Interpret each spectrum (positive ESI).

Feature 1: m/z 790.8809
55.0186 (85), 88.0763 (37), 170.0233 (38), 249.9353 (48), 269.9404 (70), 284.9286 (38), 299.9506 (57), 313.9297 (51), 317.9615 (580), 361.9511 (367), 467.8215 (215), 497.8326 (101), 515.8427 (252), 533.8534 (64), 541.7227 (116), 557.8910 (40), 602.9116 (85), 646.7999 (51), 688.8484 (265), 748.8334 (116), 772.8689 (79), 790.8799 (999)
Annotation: Unknown. tR 5.4 min.

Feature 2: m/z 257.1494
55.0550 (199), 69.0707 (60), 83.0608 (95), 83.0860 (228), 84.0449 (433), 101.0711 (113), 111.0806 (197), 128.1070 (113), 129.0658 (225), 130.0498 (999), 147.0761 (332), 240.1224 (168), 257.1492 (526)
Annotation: Likely formula C12H20N2O4 ([M+H]+, ion C12H21N2O4+). Class: Carboxylic acids and derivatives. tR 5.4 min.
Peaks: 257.1492 = C12H21N2O4+ precursor; 147.0761 = C5H11N2O3+; 130.0498 = C5H8NO3+; 129.0658 = C5H9N2O2+; 128.1070 = C7H14NO+; 111.0806 = C7H11O+; 101.0711 = C4H9N2O+; 84.0449 = C4H6NO+; 83.0860 = C6H11+; 83.0608 = C4H7N2+; 69.0707 = C5H9+; 55.0550 = C4H7+
Chance of each structure for C12H20N2O4 [M+H]+: N(2)-[(2E)-3-methylhex-2-enoyl]-glutamine, CCCC(C)=CC(=O)NC(CCC(N)=O)C(=O)O (0.17); 5-amino-2-(hept-2-enoylamino)-5-oxopentanoic acid, CCCCC=CC(=O)NC(CCC(N)=O)C(=O)O (in silico) (0.06); something else (0.77)

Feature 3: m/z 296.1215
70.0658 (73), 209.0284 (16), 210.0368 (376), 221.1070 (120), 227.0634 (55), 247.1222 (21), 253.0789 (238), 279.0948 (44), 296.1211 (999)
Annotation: C17H17N3S, seen as [M+H]+; assigned to c1ccc2c(c1)N=C(N1CCNCC1)c1ccccc1S2. Class: Benzothiazepines. tR 5.4 min.
Peaks: 296.1211 = C17H18N3S+ precursor; 279.0948 = C17H15N2S+; 227.0634 = C13H11N2S+; 221.1070 = C15H13N2+; 210.0368 = C13H8NS+; 70.0658 = C4H8N+
Chance of each structure for C17H17N3S [M+H]+: c1ccc2c(c1)N=C(N1CCNCC1)c1ccccc1S2 (0.98); something else (0.02)

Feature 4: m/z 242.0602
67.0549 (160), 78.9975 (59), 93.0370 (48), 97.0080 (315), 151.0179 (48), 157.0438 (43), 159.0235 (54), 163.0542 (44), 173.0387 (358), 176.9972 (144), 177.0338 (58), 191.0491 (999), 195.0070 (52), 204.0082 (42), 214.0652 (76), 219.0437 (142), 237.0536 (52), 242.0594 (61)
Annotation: Unassigned. tR 5.5 min.

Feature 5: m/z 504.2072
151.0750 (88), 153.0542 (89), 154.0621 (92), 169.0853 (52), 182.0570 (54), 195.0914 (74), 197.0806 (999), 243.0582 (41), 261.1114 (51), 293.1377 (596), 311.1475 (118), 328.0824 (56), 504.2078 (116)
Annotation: Likely formula C22H30O12 ([M+NH4]+, ion C22H34NO12+). tR 5.5 min.
Peaks: 504.2078 = C22H34NO12+ precursor; 197.0806 = C10H13O4+; 153.0542 = C8H9O3+; 151.0750 = C9H11O2+

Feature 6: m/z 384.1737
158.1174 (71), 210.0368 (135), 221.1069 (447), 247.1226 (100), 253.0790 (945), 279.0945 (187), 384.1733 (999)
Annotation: C21H25N3O2S, seen as [M+H]+; assigned to Quetiapine, OCCOCCN1CCN(C2=Nc3ccccc3Sc3ccccc32)CC1. Class: Benzothiazepines. tR 5.5 min.
Peaks: 384.1733 = C21H26N3O2S+ precursor; 253.0790 = C15H13N2S+; 247.1226 = C17H15N2+; 221.1069 = C15H13N2+; 210.0368 = C13H8NS+; 158.1174 = C8H16NO2+
Chance of each structure for C21H25N3O2S [M+H]+: Quetiapine, OCCOCCN1CCN(C2=Nc3ccccc3Sc3ccccc32)CC1 (0.94); something else (0.06)

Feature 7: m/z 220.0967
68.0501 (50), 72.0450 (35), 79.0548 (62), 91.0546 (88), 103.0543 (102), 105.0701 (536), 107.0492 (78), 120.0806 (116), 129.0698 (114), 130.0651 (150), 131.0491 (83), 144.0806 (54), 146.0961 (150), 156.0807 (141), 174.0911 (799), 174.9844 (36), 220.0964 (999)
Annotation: The ion is C12H14NO3+. Class: Carboxylic acids and derivatives. tR 5.5 min.
Peaks: 220.0964 = C12H14NO3+ precursor; 174.0911 = C11H12NO+; 156.0807 = C11H10N+; 146.0961 = C10H12N+; 144.0806 = C10H10N+; 131.0491 = C9H7O+; 130.0651 = C9H8N+; 129.0698 = C10H9+; 120.0806 = C8H10N+; 107.0492 = C7H7O+; 105.0701 = C8H9+; 103.0543 = C8H7+; 91.0546 = C7H7+; 79.0548 = C6H7+; 72.0450 = C3H6NO+; 68.0501 = C4H6N+

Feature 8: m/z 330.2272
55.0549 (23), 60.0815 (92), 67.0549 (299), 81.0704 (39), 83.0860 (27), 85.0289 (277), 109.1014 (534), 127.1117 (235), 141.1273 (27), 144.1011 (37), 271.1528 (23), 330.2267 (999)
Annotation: Fragments are those of a acylcarnitine. Mass fits CAR 10:1;O, C17H31NO5, as [M+H]+. tR 5.5 min.
Peaks: 330.2267 = C17H32NO5+ precursor; 141.1273 = C9H17O+; 127.1117 = C8H15O+; 109.1014 = C8H13+; 85.0289 = C4H5O2+; 83.0860 = C6H11+; 81.0704 = C6H9+; 67.0549 = C5H7+; 60.0815 = C3H10N+; 55.0549 = C4H7+

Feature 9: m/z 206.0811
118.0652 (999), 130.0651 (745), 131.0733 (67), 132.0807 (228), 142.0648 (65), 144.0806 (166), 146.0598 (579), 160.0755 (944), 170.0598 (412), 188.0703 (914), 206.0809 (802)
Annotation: C11H11NO3, seen as [M+H]+. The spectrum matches Indolelactic acid, [nH]1cc(CC(O)C(=O)O)c2ccccc12 (MSI level 2). tR 5.6 min.
Peaks: 206.0809 = C11H12NO3+ precursor; 188.0703 = C11H10NO2+; 170.0598 = C11H8NO+; 160.0755 = C10H10NO+; 146.0598 = C9H8NO+; 144.0806 = C10H10N+; 142.0648 = C10H8N+; 132.0807 = C9H10N+; 130.0651 = C9H8N+ indolylmethyl (quinolinium); 118.0652 = C8H8N+

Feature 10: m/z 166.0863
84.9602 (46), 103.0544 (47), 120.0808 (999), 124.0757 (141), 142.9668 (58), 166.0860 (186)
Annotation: The ion is C9H12NO2+. Class: Carboxylic acids and derivatives. tR 5.6 min.
Peaks: 166.0860 = C9H12NO2+ precursor; 124.0757 = C7H10NO+; 120.0808 = C8H10N+; 103.0544 = C8H7+

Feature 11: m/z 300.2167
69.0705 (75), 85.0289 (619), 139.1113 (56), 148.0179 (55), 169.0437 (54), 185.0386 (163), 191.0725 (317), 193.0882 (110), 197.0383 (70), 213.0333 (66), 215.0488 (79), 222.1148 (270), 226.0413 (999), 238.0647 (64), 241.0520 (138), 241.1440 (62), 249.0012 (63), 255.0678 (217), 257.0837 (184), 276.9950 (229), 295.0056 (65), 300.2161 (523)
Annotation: acylcarnitine; CAR 9:1; C16H29NO4; [M+H]+. tR 5.6 min.
Peaks: 300.2161 = C16H30NO4+ precursor; 241.1440 = C13H21O4+; 139.1113 = C9H15O+; 85.0289 = C4H5O2+; 69.0705 = C5H9+

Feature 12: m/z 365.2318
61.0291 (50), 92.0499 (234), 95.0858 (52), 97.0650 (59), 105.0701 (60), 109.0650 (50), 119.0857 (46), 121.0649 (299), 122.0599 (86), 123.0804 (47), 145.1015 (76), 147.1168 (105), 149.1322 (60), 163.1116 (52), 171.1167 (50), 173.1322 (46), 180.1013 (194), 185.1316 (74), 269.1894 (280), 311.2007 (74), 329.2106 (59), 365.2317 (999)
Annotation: Likely formula C21H32O5 ([M+H]+, ion C21H33O5+). tR 5.6 min.
Peaks: 365.2317 = C21H33O5+ precursor; 311.2007 = C21H27O2+; 173.1322 = C13H17+; 171.1167 = C13H15+; 163.1116 = C11H15O+; 149.1322 = C11H17+; 147.1168 = C11H15+; 145.1015 = C11H13+; 123.0804 = C8H11O+; 121.0649 = C8H9O+; 119.0857 = C9H11+; 109.0650 = C7H9O+; 105.0701 = C8H9+; 97.0650 = C6H9O+; 95.0858 = C7H11+; 61.0291 = C2H5O2+
Chance of each structure for C21H32O5 [M+H]+: 20alpha-Dihydrocortisol, CC12CCC(=O)C=C1CCC1C2C(O)CC2(C)C1CCC2(O)C(O)CO (0.48); CC12C(=CC(=O)CC1O)CCC1C2CCC2(C)C1CCC2(O)C(O)CO (0.07); something else (0.45)

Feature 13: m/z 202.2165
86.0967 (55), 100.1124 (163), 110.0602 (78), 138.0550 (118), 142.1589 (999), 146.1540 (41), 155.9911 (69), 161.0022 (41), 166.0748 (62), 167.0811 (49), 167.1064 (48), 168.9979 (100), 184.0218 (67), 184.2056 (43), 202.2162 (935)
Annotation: Likely formula C12H27NO ([M+H]+, ion C12H28NO+). tR 5.6 min.
Peaks: 202.2162 = C12H28NO+ precursor; 184.2056 = C12H26N+; 146.1540 = C8H20NO+; 142.1589 = C9H20N+; 100.1124 = C6H14N+; 86.0967 = C5H12N+

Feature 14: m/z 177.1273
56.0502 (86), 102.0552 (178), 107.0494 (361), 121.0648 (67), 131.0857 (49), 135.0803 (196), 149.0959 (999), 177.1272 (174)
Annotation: The ion is C12H17O+. tR 5.7 min.
Peaks: 177.1272 = C12H17O+ precursor; 149.0959 = C10H13O+; 135.0803 = C9H11O+; 131.0857 = C10H11+; 121.0648 = C8H9O+; 107.0494 = C7H7O+

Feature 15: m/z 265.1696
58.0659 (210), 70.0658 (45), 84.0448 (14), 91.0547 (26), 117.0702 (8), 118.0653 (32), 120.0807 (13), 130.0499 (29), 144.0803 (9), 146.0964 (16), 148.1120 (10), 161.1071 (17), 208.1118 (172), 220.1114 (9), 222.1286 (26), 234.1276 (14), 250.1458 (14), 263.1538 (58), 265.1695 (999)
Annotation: Likely formula C18H20N2 ([M+H]+, ion C18H21N2+). tR 5.7 min.
Peaks: 265.1695 = C18H21N2+ precursor; 234.1276 = C17H16N+; 222.1286 = C16H16N+; 208.1118 = C15H14N+; 161.1071 = C10H13N2+; 148.1120 = C10H14N+; 146.0964 = C10H12N+; 144.0803 = C10H10N+; 120.0807 = C8H10N+; 118.0653 = C8H8N+; 117.0702 = C9H9+; 91.0547 = C7H7+; 70.0658 = C4H8N+; 58.0659 = C3H8N+
Chance of each structure for C18H20N2 [M+H]+: [CH2-][NH+]1CCN2c3ccccc3Cc3ccccc3C2C1 (in silico) (0.18); something else (0.82)

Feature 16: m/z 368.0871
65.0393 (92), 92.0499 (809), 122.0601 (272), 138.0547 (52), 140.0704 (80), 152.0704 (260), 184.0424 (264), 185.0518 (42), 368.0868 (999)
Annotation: Putatively Pantoprazole sulfide (C16H15F2N3O3S, [M+H]+): COc1ccnc(CSc2nc3cc(OC(F)F)ccc3[nH]2)c1OC. tR 5.7 min.
Peaks: 368.0868 = C16H16F2N3O3S+ precursor; 184.0424 = C8H10NO2S+; 152.0704 = C8H10NO2+; 138.0547 = C7H8NO2+; 122.0601 = C7H8NO+

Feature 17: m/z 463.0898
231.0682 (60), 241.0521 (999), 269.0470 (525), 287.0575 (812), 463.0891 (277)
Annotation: [M+H]+ of C21H19ClN2O8: Oxazepam glucuronide, O=C1Nc2ccc(Cl)cc2C(c2ccccc2)=NC1OC1OC(C(=O)O)C(O)C(O)C1O, or an isomer much like it. Class: Organooxygen compounds. tR 5.7 min.
Peaks: 463.0891 = C21H20ClN2O8+ precursor; 231.0682 = C13H12ClN2+
Chance of each structure for C21H19ClN2O8 [M+H]+: Oxazepam glucuronide, O=C1Nc2ccc(Cl)cc2C(c2ccccc2)=NC1OC1OC(C(=O)O)C(O)C(O)C1O (0.94); something else (0.06)

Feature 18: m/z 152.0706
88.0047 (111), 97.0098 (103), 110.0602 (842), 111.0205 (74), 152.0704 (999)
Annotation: C8H9NO2, seen as [M+H]+; assigned to Acetaminophen, CC(=O)Nc1ccc(O)cc1. tR 5.7 min.
Peaks: 152.0704 = C8H10NO2+ precursor; 110.0602 = C6H8NO+
Chance of each structure for C8H9NO2 [M+H]+: Acetaminophen, CC(=O)Nc1ccc(O)cc1 (0.95); something else (0.05)

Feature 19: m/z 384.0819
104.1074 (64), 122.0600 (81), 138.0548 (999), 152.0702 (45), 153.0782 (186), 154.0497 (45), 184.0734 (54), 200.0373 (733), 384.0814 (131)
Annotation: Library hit: Pantoprazole; C16H15F2N3O4S; [M+H]+; COc1ccnc(C[S+]([O-])c2nc3cc(OC(F)F)ccc3[nH]2)c1OC. Class: Organoheterocyclic compounds > Benzimidazoles. tR 5.8 min.
Peaks: 384.0814 = C16H16F2N3O4S+ precursor; 153.0782 = C8H11NO2+•; 152.0702 = C8H10NO2+; 138.0548 = C7H8NO2+; 122.0600 = C7H8NO+

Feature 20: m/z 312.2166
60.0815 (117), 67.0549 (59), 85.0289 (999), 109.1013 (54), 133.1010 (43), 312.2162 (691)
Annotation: CAR 10:2, C17H29NO4, [M+H]+; acylcarnitine by its class-specific fragments. tR 5.8 min.
Peaks: 312.2162 = C17H30NO4+ precursor; 133.1010 = C10H13+; 109.1013 = C8H13+; 85.0289 = C4H5O2+; 67.0549 = C5H7+; 60.0815 = C3H10N+

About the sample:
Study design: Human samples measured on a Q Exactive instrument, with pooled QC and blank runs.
Run type: pooled QC
Method: Q Exactive
Data set: data grenoble-08-06-2020-blabla
